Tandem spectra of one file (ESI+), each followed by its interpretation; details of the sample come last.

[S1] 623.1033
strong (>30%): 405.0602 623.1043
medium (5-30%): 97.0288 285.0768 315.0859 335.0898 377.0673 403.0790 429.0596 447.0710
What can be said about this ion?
Best ion formula, uncertain: C30H23O15+. Estimated probability 0.56. Elutes at 308 s.
Fragment ions: 623.1043 = C30H23O15+ precursor; 447.0710 = C24H15O9+; 429.0596 = C24H13O8+; 405.0602 = C22H13O8+; 403.0790 = C23H15O7+; 377.0673 = C21H13O7+; 335.0898 = C20H15O5+; 315.0859 = C17H15O6+; 285.0768 = C16H13O5+; 97.0288 = C5H5O2+

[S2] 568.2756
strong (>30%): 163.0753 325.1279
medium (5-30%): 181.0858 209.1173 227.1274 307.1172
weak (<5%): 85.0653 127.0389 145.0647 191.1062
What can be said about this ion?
Likely formula C28H38O11 ([M+NH4]+, ion C28H42NO11+). Estimated probability 0.98. Elutes at 316 s.
Fragment ions: 325.1279 = C16H21O7+; 307.1172 = C16H19O6+; 227.1274 = C12H19O4+; 209.1173 = C12H17O3+; 181.0858 = C10H13O3+; 163.0753 = C10H11O2+; 145.0647 = C10H9O+

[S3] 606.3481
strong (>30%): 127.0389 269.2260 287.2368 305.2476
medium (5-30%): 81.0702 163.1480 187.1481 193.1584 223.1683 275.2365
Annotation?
Likely formula C29H48O12 ([M+NH4]+, ion C29H52NO12+). Class: Prenol lipids. Estimated probability 0.99. Elutes at 325 s.
Fragment ions: 305.2476 = C20H33O2+; 287.2368 = C20H31O+; 275.2365 = C19H31O+; 269.2260 = C20H29+; 223.1683 = C14H23O2+; 193.1584 = C13H21O+; 187.1481 = C14H19+; 163.1480 = C12H19+; 127.0389 = C6H7O3+; 81.0702 = C6H9+

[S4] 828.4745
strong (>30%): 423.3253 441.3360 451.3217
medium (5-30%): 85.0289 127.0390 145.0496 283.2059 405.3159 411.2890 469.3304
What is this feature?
Likely formula C42H66O15 ([M+NH4]+, ion C42H70NO15+). Estimated probability 0.96. Elutes at 330 s.
Fragment ions: 469.3304 = C30H45O4+; 451.3217 = C30H43O3+; 441.3360 = C29H45O3+; 423.3253 = C29H43O2+; 411.2890 = C27H39O3+; 405.3159 = C29H41O+; 283.2059 = C20H27O+; 145.0496 = C6H9O4+; 127.0390 = C6H7O3+; 85.0289 = C4H5O2+

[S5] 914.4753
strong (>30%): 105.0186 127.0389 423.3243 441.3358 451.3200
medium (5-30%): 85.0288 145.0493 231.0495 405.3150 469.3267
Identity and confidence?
Likely formula C45H68O18 ([M+NH4]+, ion C45H72NO18+). Estimated probability 0.96. Elutes at 335 s.
Fragment ions: 451.3200 = C30H43O3+; 441.3358 = C29H45O3+; 423.3243 = C29H43O2+; 405.3150 = C29H41O+; 231.0495 = C9H11O7+; 145.0493 = C6H9O4+; 127.0389 = C6H7O3+; 105.0186 = C3H5O4+; 85.0288 = C4H5O2+

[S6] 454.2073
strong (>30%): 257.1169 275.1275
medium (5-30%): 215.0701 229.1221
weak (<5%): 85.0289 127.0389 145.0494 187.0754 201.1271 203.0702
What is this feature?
Likely formula C22H28O9 ([M+NH4]+, ion C22H32NO9+). Estimated probability 0.98. Elutes at 338 s.
Fragment ions: 275.1275 = C16H19O4+; 257.1169 = C16H17O3+; 229.1221 = C15H17O2+; 215.0701 = C13H11O3+; 203.0702 = C12H11O3+; 187.0754 = C12H11O2+; 85.0289 = C4H5O2+

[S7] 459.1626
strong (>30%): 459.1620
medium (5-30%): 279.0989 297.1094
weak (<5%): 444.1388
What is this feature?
Likely formula C22H28O9 ([M+Na]+, ion C22H28NaO9+). Estimated probability 0.99. Elutes at 338 s.
Fragment ions: 459.1620 = C22H28NaO9+ precursor; 297.1094 = C16H18NaO4+; 279.0989 = C16H16NaO3+

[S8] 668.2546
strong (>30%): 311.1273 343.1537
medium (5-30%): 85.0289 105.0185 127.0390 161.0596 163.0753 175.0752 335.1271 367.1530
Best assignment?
Likely formula C31H38O15 ([M+NH4]+, ion C31H42NO15+). Estimated probability 0.96. Elutes at 340 s.
Fragment ions: 367.1530 = C22H23O5+; 343.1537 = C20H23O5+; 335.1271 = C21H19O4+; 311.1273 = C19H19O4+; 175.0752 = C11H11O2+; 163.0753 = C10H11O2+; 161.0596 = C10H9O2+; 127.0390 = C6H7O3+; 105.0185 = C3H5O4+; 85.0289 = C4H5O2+

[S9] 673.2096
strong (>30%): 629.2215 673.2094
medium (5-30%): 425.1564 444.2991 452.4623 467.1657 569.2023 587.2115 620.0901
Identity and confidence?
Likely formula C31H38O15 ([M+Na]+, ion C31H38NaO15+). Estimated probability 0.95. Elutes at 340 s.
Fragment ions: 673.2094 = C31H38NaO15+ precursor; 629.2215 = C30H38NaO13+ (loss of CO2); 569.2023 = C30H33O11+; 467.1657 = C24H28NaO8+; 425.1564 = C22H26NaO7+

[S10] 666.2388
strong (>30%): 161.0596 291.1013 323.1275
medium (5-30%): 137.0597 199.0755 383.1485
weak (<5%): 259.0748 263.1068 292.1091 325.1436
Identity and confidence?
Likely formula C31H36O15 ([M+NH4]+, ion C31H40NO15+). Class: 2-arylbenzofuran flavonoids. Estimated probability 0.96. Elutes at 340 s.
Possible structures for C31H36O15 [M+NH4]+ (probability): COc1cc(C2Oc3c(OC)cc(C=CCOC4OC(COC(=O)CC(=O)O)C(O)C(O)C4O)cc3C2COC(C)=O)ccc1O (in silico) 14%; something else 86%
Fragment ions: 383.1485 = C22H23O6+; 323.1275 = C20H19O4+; 291.1013 = C19H15O3+; 199.0755 = C13H11O2+; 161.0596 = C10H9O2+; 137.0597 = C8H9O2+

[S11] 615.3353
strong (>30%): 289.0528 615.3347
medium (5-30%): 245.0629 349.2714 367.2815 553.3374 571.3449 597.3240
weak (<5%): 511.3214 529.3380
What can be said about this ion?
Likely formula C29H52O12 ([M+Na]+, ion C29H52NaO12+). Estimated probability 0.92. Elutes at 343 s.
Fragment ions: 615.3347 = C29H52NaO12+ precursor; 597.3240 = C29H50NaO11+ (loss of H2O); 571.3449 = C28H52NaO10+ (loss of CO2); 553.3374 = C28H50NaO9+ (loss of CH2O3); 529.3380 = C28H49O9+ (loss of CH3NaO3); 367.2815 = C20H40NaO4+; 349.2714 = C20H38NaO3+; 289.0528 = C9H14NaO9+; 245.0629 = C8H14NaO7+

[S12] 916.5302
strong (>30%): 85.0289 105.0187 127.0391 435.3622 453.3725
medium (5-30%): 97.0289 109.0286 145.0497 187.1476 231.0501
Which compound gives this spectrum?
Likely formula C46H74O17 ([M+NH4]+, ion C46H78NO17+). Estimated probability 0.99. Elutes at 344 s.
Fragment ions: 453.3725 = C31H49O2+; 435.3622 = C31H47O+; 231.0501 = C9H11O7+; 187.1476 = C14H19+; 145.0497 = C6H9O4+; 127.0391 = C6H7O3+; 109.0286 = C6H5O2+; 105.0187 = C3H5O4+; 97.0289 = C5H5O2+; 85.0289 = C4H5O2+

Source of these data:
Organism or sample type: Satureja montana
Mass spectrometer: Orbitrap Fusion
Material: flower
Setting: botanical garden, adult live plants
Study: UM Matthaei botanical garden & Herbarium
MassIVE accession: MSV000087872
